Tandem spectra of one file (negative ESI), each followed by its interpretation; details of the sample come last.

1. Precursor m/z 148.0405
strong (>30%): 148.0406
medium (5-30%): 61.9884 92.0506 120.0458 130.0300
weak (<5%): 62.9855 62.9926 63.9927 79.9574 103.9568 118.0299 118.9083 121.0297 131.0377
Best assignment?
Composition C8H6NO2-; not identified further. Class: Indoles and derivatives. (p = 1.00). It comes off at 1.1 min. CE 77.
Peak assignments: 148.0406 = precursor | 131.0377 = C8H5NO-• | 121.0297 = C7H5O2- | 120.0458 = C7H6NO- | 118.0299 = C7H4NO- | 92.0506 = C6H6N-

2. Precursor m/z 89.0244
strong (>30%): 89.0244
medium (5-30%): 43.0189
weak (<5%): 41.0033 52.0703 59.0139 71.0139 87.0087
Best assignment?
Composition C3H5O3-; not identified further. (p = 1.00). It comes off at 1.1 min. CE 77.
Peak assignments: 89.0244 = precursor | 71.0139 = C3H3O2- | 59.0139 = C2H3O2- | 43.0189 = C2H3O- | 41.0033 = C2HO-

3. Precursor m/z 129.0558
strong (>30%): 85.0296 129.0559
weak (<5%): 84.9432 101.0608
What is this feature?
Ion C6H9O3-, likely [M-H]- of C6H10O3; structure open. (p = 0.99). It comes off at 1.1 min. CE 77.
Possible structures for C6H10O3 [M-H]- (probability): 2-Oxohexanoic acid, CCCCC(=O)C(=O)O 35% | 2,4-dimethyloxetane-2-carboxylic acid, CC1CC(C)(C(=O)O)O1 7% | 4-methyl-2-oxopentanoic acid, CC(C)CC(=O)C(=O)O 5% | none of these 53%
Peak assignments: 129.0559 = precursor | 85.0296 = C4H5O2-

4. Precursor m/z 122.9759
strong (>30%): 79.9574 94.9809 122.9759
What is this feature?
Ion C2H3O4S-, likely [M-H]- of C2H4O4S; structure open. Class: Organic sulfonic acids and derivatives. (p = 1.00). It comes off at 1.1 min. CE 77.
Possible structures for C2H4O4S [M-H]- (probability): Sulfoacetaldehyde, O=CCS(=O)(=O)O 48% | oxirane-2-sulfonic acid, O=S(=O)(O)C1CO1 4% | none of these 48%
Peak assignments: 122.9759 = precursor | 94.9809 = CH3O3S-

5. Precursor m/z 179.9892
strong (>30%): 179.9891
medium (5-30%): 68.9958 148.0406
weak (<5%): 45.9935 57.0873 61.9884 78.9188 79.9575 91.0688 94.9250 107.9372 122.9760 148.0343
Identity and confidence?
No annotation. It comes off at 1.1 min. CE 77.

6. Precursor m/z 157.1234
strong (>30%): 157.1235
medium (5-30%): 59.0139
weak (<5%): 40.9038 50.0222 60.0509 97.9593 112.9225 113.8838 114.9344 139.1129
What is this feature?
Ion C9H17O2-, likely [M-H]- of C9H18O2; structure open. (p = 0.97). It comes off at 1.1 min. CE 77.
Possible structures for C9H18O2 [M-H]- (probability): Heptyl acetate, CCCCCCCOC(C)=O 27% | 3,5,5-trimethyl-hexanoic acid, CC(CC(=O)O)CC(C)(C)C 7% | none of these 66%
Peak assignments: 157.1235 = precursor | 59.0139 = C2H3O2-

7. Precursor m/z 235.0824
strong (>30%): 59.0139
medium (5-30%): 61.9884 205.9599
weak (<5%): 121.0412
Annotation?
Composition C9H15O7-; not identified further. (p = 0.98). It comes off at 1.1 min. CE 77.
Peak assignments: 59.0139 = C2H3O2-

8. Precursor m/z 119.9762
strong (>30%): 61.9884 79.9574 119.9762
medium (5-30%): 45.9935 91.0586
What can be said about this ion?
Composition C2H2NO3S-; not identified further. (p = 0.99). It comes off at 1.1 min. CE 77.

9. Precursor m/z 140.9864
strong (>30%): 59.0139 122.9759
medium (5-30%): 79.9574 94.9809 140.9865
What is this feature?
Composition C2H5O5S-; not identified further. Class: Organic sulfonic acids and derivatives. (p = 1.00). It comes off at 1.1 min. CE 77.
Peak assignments: 140.9865 = precursor | 122.9759 = C2H3O4S- | 94.9809 = CH3O3S- | 59.0139 = C2H3O2-

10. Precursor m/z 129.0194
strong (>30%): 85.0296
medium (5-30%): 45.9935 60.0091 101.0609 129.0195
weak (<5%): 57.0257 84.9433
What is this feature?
Ion C5H5O4-, likely [M-H]- of C5H6O4; structure open. (p = 1.00). It comes off at 1.1 min. CE 77.
Possible structures for C5H6O4 [M-H]- (probability): Itaconic acid, C=C(CC(=O)O)C(=O)O 34% | none of these 66%
Peak assignments: 129.0195 = precursor | 85.0296 = C4H5O2-

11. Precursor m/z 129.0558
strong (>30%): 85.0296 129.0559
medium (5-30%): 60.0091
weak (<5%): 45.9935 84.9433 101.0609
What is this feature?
Ion C6H9O3-, likely [M-H]- of C6H10O3; structure open. (p = 0.99). It comes off at 1.1 min. CE 77.
Possible structures for C6H10O3 [M-H]- (probability): 2-Oxohexanoic acid, CCCCC(=O)C(=O)O 35% | 2,4-dimethyloxetane-2-carboxylic acid, CC1CC(C)(C(=O)O)O1 7% | 4-methyl-2-oxopentanoic acid, CC(C)CC(=O)C(=O)O 5% | none of these 53%
Peak assignments: 129.0559 = precursor | 101.0609 = C5H9O2- | 85.0296 = C4H5O2-

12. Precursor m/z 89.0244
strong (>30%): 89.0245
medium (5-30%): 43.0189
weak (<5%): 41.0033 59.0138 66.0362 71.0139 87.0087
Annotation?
Composition C3H5O3-; not identified further. (p = 1.00). It comes off at 1.1 min. CE 77.
Peak assignments: 89.0245 = precursor | 71.0139 = C3H3O2- | 59.0138 = C2H3O2- | 43.0189 = C2H3O- | 41.0033 = C2HO-

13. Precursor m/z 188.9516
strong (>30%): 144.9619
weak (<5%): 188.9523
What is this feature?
Composition C7H3Cl2O2-; not identified further. (p = 1.00). It comes off at 1.2 min. CE 77.
Peak assignments: 188.9523 = precursor | 144.9619 = C6H3Cl2-

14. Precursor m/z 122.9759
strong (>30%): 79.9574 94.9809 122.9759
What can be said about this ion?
Ion C2H3O4S-, likely [M-H]- of C2H4O4S; structure open. Class: Organic sulfonic acids and derivatives. (p = 1.00). It comes off at 1.2 min. CE 77.
Possible structures for C2H4O4S [M-H]- (probability): Sulfoacetaldehyde, O=CCS(=O)(=O)O 48% | oxirane-2-sulfonic acid, O=S(=O)(O)C1CO1 4% | none of these 48%
Peak assignments: 122.9759 = precursor | 94.9809 = CH3O3S-

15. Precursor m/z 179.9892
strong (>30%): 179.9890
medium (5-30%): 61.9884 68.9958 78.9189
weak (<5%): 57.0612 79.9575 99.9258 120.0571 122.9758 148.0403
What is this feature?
No annotation. It comes off at 1.2 min. CE 77.

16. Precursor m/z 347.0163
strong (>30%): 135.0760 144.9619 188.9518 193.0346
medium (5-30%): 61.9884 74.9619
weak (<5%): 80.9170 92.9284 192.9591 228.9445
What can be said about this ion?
Not annotated. It comes off at 1.2 min. CE 77.

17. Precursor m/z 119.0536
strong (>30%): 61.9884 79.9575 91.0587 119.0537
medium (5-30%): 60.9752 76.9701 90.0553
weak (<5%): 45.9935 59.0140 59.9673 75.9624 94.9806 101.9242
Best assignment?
No annotation. It comes off at 1.2 min. CE 77.

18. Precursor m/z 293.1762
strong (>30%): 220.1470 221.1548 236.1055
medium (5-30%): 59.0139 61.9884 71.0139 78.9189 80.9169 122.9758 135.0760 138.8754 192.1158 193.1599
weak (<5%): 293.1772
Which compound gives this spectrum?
Composition C17H25O4-; not identified further. (p = 1.00). It comes off at 1.2 min. CE 77.
Peak assignments: 293.1772 = precursor | 236.1055 = C13H16O4-• | 221.1548 = C14H21O2- | 220.1470 = C14H20O2-• | 193.1599 = C13H21O- | 71.0139 = C3H3O2- | 59.0139 = C2H3O2-

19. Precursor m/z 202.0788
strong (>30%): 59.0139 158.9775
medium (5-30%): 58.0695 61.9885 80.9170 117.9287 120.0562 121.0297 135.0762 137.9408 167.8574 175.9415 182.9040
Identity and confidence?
No confident match or formula. It comes off at 1.2 min. CE 77.

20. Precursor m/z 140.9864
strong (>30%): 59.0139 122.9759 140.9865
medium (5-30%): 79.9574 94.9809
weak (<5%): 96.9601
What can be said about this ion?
Composition C2H5O5S-; not identified further. Class: Organic sulfonic acids and derivatives. (p = 1.00). It comes off at 1.2 min. CE 77.
Peak assignments: 140.9865 = precursor | 122.9759 = C2H3O4S- | 94.9809 = CH3O3S- | 59.0139 = C2H3O2-

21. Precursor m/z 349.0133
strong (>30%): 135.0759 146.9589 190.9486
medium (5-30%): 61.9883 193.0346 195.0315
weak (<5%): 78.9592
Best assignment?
No confident match or formula. It comes off at 1.2 min. CE 77.

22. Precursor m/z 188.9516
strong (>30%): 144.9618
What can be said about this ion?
Ion C7H3Cl2O2-, likely [M-H]- of C7H4Cl2O2; structure open. (p = 0.99). It comes off at 1.2 min. CE 77.
Possible structures for C7H4Cl2O2 [M-H]- (probability): 2,4-Dichlorobenzoic acid, O=C(O)c1ccc(Cl)cc1Cl 41% | 2,5-dichlorobenzoic acid, O=C(O)c1cc(Cl)ccc1Cl 12% | 3,4-dichlorobenzoic acid, O=C(O)c1ccc(Cl)c(Cl)c1 12% | none of these 35%
Peak assignments: 144.9618 = C6H3Cl2-

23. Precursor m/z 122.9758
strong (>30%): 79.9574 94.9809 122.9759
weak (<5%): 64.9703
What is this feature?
Ion C2H3O4S-, likely [M-H]- of C2H4O4S; structure open. Class: Organic sulfonic acids and derivatives. (p = 1.00). It comes off at 1.2 min. CE 77.
Possible structures for C2H4O4S [M-H]- (probability): Sulfoacetaldehyde, O=CCS(=O)(=O)O 48% | oxirane-2-sulfonic acid, O=S(=O)(O)C1CO1 4% | none of these 48%
Peak assignments: 122.9759 = precursor | 94.9809 = CH3O3S-

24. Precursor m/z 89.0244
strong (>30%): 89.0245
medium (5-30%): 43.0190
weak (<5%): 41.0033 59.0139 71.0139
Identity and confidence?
Composition C3H5O3-; not identified further. (p = 1.00). It comes off at 1.2 min. CE 77.
Peak assignments: 89.0245 = precursor | 71.0139 = C3H3O2- | 59.0139 = C2H3O2- | 43.0190 = C2H3O- | 41.0033 = C2HO-

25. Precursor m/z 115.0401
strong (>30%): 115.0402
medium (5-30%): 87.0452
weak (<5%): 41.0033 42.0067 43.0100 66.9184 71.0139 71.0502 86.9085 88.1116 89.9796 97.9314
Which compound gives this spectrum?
Ion C5H7O3-, likely [M-H]- of C5H8O3; structure open. (p = 0.99). It comes off at 1.2 min. CE 77.
Possible structures for C5H8O3 [M-H]- (probability): 2-Oxopentanoic acid, CCCC(=O)C(=O)O 50% | alpha-Ketoisovaleric acid, CC(C)C(=O)C(=O)O 8% | none of these 42%
Peak assignments: 115.0402 = precursor | 87.0452 = C4H7O2- | 71.0502 = C4H7O- | 71.0139 = C3H3O2- | 41.0033 = C2HO-

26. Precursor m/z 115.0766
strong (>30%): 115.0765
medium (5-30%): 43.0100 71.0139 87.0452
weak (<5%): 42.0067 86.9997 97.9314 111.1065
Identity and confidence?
Ion C6H11O2-, likely [M-H]- of C6H12O2; structure open. Class: Fatty Acyls. (p = 1.00). It comes off at 1.3 min. CE 77.
Possible structures for C6H12O2 [M-H]- (probability): 2,2-dimethylbutyric acid, CCC(C)(C)C(=O)O 44% | hexanoate, CCCCCC(=O)O 19% | 2-ethylbutyric acid, CCC(CC)C(=O)O 10% | 2-Methylvaleric Acid, CCCC(C)C(=O)O 4% | 4-Methylvaleric acid, CC(C)CCC(=O)O 3% | none of these 20%
Peak assignments: 115.0765 = precursor | 87.0452 = C4H7O2- | 71.0139 = C3H3O2-

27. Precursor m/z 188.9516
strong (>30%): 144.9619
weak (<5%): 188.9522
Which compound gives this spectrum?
Ion C7H3Cl2O2-, likely [M-H]- of C7H4Cl2O2; structure open. Class: Benzene and substituted derivatives. (p = 0.99). It comes off at 1.3 min. CE 77.
Possible structures for C7H4Cl2O2 [M-H]- (probability): 2,4-Dichlorobenzoic acid, O=C(O)c1ccc(Cl)cc1Cl 41% | 3,4-dichlorobenzoic acid, O=C(O)c1ccc(Cl)c(Cl)c1 15% | 2,5-dichlorobenzoic acid, O=C(O)c1cc(Cl)ccc1Cl 14% | none of these 30%
Peak assignments: 188.9522 = precursor | 144.9619 = C6H3Cl2-

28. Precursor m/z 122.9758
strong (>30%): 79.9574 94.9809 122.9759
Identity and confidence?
Ion C2H3O4S-, likely [M-H]- of C2H4O4S; structure open. Class: Organic sulfonic acids and derivatives. (p = 1.00). It comes off at 1.3 min. CE 77.
Possible structures for C2H4O4S [M-H]- (probability): Sulfoacetaldehyde, O=CCS(=O)(=O)O 48% | oxirane-2-sulfonic acid, O=S(=O)(O)C1CO1 4% | none of these 48%
Peak assignments: 122.9759 = precursor | 94.9809 = CH3O3S-

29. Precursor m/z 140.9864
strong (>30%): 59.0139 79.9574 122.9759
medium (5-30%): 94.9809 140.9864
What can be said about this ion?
Composition C2H5O5S-; not identified further. Class: Organic sulfonic acids and derivatives. (p = 1.00). It comes off at 1.3 min. CE 77.
Peak assignments: 140.9864 = precursor | 122.9759 = C2H3O4S- | 94.9809 = CH3O3S- | 59.0139 = C2H3O2-

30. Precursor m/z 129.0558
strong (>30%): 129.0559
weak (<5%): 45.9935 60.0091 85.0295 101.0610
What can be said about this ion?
Ion C6H9O3-, likely [M-H]- of C6H10O3; structure open. (p = 0.99). It comes off at 1.3 min. CE 77.
Possible structures for C6H10O3 [M-H]- (probability): 2-Oxohexanoic acid, CCCCC(=O)C(=O)O 38% | 4-methyl-2-oxopentanoic acid, CC(C)CC(=O)C(=O)O 7% | 2,4-dimethyloxetane-2-carboxylic acid, CC1CC(C)(C(=O)O)O1 4% | none of these 51%
Peak assignments: 129.0559 = precursor | 101.0610 = C5H9O2- | 85.0295 = C4H5O2-

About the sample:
Organism or sample type: Mus musculus
Instrument: Thermo orbitrap exploris 240
Sample metadata: time: 2 h; material: differentiated brown adipocytes; genotype: control (empty vector); treatment: 13C-labelled BCAA (Leu, Ile, Val) tracer; Cell; chromatography: HILIC; ACQUITY UPLC BEH Amide (100 × 2.1mm, 1.7um)
Study: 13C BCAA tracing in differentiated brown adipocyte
